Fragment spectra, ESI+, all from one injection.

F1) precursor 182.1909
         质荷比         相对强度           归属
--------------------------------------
     83.0858           76 C6H11+ (C6H13N lost)
    100.1123          143 C6H14N+ (C6H10 lost)
    122.0601            7
    122.0967           25
    124.0763           14
    136.1123            9
    140.1072           14
    150.0916            6
    164.1073           64
    182.1908          999 C12H24N+ (precursor)
ID: The ion is C12H24N+. Elutes at 4.7 min.

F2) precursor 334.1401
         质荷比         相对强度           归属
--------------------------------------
     90.0552          131   C3H8NO2+
    158.0453           61   C6H8NO4+
    159.0920           63  C10H11N2+
    160.0760          806  C10H10NO+
    162.0224           89
    177.1026          999 C10H13N2O+
    203.0819          565 C11H11N2O2+
    227.0819          122 C13H11N2O2+
    245.0925          172 C13H13N2O3+ (C3H7NO2 lost)
    334.1354          117
ID: C16H20N3O5+; most likely C16H19N3O5 as [M+H]+. No structure assigned. Elutes at 4.4 min.

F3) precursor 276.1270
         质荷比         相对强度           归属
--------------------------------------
     93.0701          163      C7H9+
     95.0857          977     C7H11+
    107.0858          179     C8H11+
    109.1015          614     C8H13+
    122.0273          284  C3H8NO2S+
    127.0579          169    C7H11S+
    132.0117          184  C4H6NO2S+
    137.0965          999    C9H13O+
    155.1070          746   C9H15O2+
    276.1262          237 C12H22NO4S+ (precursor)
ID: The ion is C12H22NO4S+. Class: Carboxylic acids and derivatives. Elutes at 4.6 min.

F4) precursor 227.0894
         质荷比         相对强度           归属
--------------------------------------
     79.0545          626      C6H7+
     81.0702          515      C6H9+
     91.0543          490      C7H7+
     93.0700          852      C7H9+
     95.0856          480     C7H11+
    107.0857          566     C8H11+
    121.1014          485
    149.0963          522
    167.0706          690 C9H11O3+ (H5NaO2 lost)
    227.0896          999 C9H16NaO5+ (precursor)
ID: C9H16NaO5+; most likely C9H16O5 as [M+Na]+. No structure assigned. Another ion of the same compound would help confirm this. Elutes at 4.5 min.

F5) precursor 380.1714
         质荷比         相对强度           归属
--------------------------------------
    214.0863           12
    228.1019           15
    256.0981           16
    260.1295           13
    274.1078          470 C15H16NO4+
    288.1236          218 C16H18NO4+ (C3H8O3 lost)
    316.1187          999 C17H18NO5+ (C2H8O2 lost)
    348.1453          224 C18H22NO6+ (CH4O lost)
    362.1243           15
    380.1711          573 C19H26NO7+ (precursor)
ID: The ion is C19H26NO7+. Elutes at 4.6 min.

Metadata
Source given for the study: environmental samples
Mass spectrometer: Q Exactive
Preparation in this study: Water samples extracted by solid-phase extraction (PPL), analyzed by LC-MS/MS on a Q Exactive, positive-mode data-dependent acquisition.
Extract: solid-phase extraction (PPL)
Setting: coral reef, Moorea
Material: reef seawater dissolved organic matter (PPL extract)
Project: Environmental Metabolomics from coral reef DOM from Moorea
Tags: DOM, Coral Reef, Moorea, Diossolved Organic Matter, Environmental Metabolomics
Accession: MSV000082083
